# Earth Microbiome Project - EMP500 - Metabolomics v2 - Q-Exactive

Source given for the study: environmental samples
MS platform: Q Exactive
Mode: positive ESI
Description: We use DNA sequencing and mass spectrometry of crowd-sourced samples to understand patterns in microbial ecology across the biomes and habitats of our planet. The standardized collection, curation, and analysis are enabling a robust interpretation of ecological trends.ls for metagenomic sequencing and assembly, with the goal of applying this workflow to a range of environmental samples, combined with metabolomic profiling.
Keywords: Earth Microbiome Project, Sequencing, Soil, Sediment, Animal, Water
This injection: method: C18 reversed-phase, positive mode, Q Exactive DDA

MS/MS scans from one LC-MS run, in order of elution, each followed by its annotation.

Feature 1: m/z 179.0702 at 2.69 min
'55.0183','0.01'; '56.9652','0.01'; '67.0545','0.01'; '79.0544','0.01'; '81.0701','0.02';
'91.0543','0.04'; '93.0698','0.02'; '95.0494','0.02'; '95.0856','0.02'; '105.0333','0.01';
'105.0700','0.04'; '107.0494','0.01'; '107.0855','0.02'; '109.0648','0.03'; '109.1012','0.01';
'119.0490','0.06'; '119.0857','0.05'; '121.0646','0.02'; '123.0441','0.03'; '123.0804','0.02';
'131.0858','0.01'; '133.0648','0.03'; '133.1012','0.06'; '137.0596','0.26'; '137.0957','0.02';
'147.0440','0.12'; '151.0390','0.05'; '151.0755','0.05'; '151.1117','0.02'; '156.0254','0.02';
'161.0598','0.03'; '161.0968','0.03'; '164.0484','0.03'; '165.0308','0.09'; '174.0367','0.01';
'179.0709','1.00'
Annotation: The ion is C10H11O3+. Possibly formed in the source.
Assigned peaks: 55.0183 C3H3O+; 67.0545 C5H7+; 79.0544 C6H7+; 81.0701 C6H9+ (loss of C4H2O3); 91.0543 C7H7+ (loss of C3H4O3); 93.0698 C7H9+ (loss of C3H2O3); 95.0494 C6H7O+ (loss of C4H4O2); 95.0856 C7H11+ (loss of C3O3); 105.0700 C8H9+ (loss of C2H2O3); 107.0855 C8H11+ (loss of C2O3); 109.0648 C7H9O+ (loss of C3H2O2); 119.0490 C8H7O+ (loss of C2H4O2); 121.0646 C8H9O+ (loss of C2H2O2); 123.0441 C7H7O2+ (loss of C3H4O); 123.0804 C8H11O+ (loss of C2O2); 133.0648 C9H9O+ (loss of CH2O2); 137.0596 C8H9O2+ (loss of C2H2O); 147.0440 C9H7O2+ (loss of CH4O); 151.0390 C8H7O3+ (loss of C2H4); 151.0755 C9H11O2+ (loss of CO); 161.0598 C10H9O2+ (loss of H2O); 179.0709 precursor

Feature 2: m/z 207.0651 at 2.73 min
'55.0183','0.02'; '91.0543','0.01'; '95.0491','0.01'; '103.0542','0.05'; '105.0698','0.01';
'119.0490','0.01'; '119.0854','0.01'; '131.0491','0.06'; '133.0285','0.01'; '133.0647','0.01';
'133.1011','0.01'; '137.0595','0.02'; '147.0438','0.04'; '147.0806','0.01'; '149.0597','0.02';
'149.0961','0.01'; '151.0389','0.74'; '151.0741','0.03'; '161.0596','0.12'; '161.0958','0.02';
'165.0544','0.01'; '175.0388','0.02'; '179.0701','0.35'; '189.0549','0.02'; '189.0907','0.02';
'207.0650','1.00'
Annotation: The ion is C11H11O4+.
Assigned peaks: 103.0542 C8H7+; 131.0491 C9H7O+ (loss of C2H4O3); 147.0438 C9H7O2+ (loss of C2H4O2); 151.0389 C8H7O3+ (loss of C3H4O); 161.0596 C10H9O2+ (loss of CH2O2); 179.0701 C10H11O3+ (loss of CO); 207.0650 precursor

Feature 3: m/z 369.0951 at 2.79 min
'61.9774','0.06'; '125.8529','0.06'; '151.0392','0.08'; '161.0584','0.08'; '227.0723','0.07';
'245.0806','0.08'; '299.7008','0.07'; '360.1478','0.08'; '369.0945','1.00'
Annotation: Not annotated.

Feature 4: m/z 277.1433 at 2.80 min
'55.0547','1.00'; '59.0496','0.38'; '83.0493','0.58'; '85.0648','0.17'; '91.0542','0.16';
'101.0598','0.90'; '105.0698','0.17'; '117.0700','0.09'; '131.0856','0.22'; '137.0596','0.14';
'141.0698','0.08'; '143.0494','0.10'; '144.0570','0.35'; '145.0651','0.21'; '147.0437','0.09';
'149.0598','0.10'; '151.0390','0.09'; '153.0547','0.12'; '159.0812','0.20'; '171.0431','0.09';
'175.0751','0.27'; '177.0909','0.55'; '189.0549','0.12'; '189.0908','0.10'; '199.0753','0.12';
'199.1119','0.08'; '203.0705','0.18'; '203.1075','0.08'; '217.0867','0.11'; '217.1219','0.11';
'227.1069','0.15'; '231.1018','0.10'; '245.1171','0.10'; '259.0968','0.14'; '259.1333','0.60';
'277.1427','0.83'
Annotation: The ion is C16H21O4+.
Assigned peaks: 55.0547 C4H7+; 59.0496 C3H7O+; 83.0493 C5H7O+; 85.0648 C5H9O+; 91.0542 C7H7+; 101.0598 C5H9O2+; 105.0698 C8H9+; 117.0700 C9H9+; 137.0596 C8H9O2+; 141.0698 C11H9+; 143.0494 C10H7O+; 144.0570 C10H8O+•; 145.0651 C10H9O+; 147.0437 C9H7O2+; 149.0598 C9H9O2+; 151.0390 C8H7O3+; 153.0547 C8H9O3+; 159.0812 C11H11O+; 175.0751 C11H11O2+; 177.0909 C11H13O2+; 189.0549 C11H9O3+ (loss of C5H12O); 189.0908 C12H13O2+ (loss of C4H8O2); 199.0753 C13H11O2+ (loss of C3H10O2); 199.1119 C14H15O+ (loss of C2H6O3); 203.0705 C12H11O3+ (loss of C4H10O); 203.1075 C13H15O2+ (loss of C3H6O2); 217.0867 C13H13O3+ (loss of C3H8O); 217.1219 C14H17O2+ (loss of C2H4O2); 227.1069 C15H15O2+ (loss of CH6O2); 231.1018 C14H15O3+ (loss of C2H6O); 245.1171 C15H17O3+ (loss of CH4O); 259.1333 C16H19O3+ (loss of H2O); 277.1427 precursor

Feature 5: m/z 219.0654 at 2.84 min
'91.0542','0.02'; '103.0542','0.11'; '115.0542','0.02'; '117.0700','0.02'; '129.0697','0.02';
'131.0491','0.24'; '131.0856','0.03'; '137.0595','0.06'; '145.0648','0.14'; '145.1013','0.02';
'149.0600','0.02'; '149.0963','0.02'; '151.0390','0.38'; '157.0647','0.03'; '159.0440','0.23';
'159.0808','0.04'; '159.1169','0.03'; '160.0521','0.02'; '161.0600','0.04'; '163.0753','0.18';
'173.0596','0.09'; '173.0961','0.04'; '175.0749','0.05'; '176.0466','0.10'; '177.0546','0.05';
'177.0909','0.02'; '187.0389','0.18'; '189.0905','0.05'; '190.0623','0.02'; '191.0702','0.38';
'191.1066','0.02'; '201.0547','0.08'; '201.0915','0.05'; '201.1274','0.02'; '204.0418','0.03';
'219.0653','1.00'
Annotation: The ion is C12H11O4+.
Assigned peaks: 91.0542 C7H7+; 103.0542 C8H7+; 115.0542 C9H7+; 117.0700 C9H9+; 129.0697 C10H9+ (loss of C2H2O4); 131.0491 C9H7O+ (loss of C3H4O3); 137.0595 C8H9O2+ (loss of C4H2O2); 145.0648 C10H9O+ (loss of C2H2O3); 149.0600 C9H9O2+ (loss of C3H2O2); 151.0390 C8H7O3+ (loss of C4H4O); 157.0647 C11H9O+ (loss of CH2O3); 159.0440 C10H7O2+ (loss of C2H4O2); 161.0600 C10H9O2+ (loss of C2H2O2); 163.0753 C10H11O2+ (loss of C2O2); 173.0596 C11H9O2+ (loss of CH2O2); 175.0749 C11H11O2+ (loss of CO2); 176.0466 C10H8O3+•; 177.0546 C10H9O3+ (loss of C2H2O); 187.0389 C11H7O3+ (loss of CH4O); 191.0702 C11H11O3+ (loss of CO); 201.0547 C12H9O3+ (loss of H2O); 219.0653 precursor
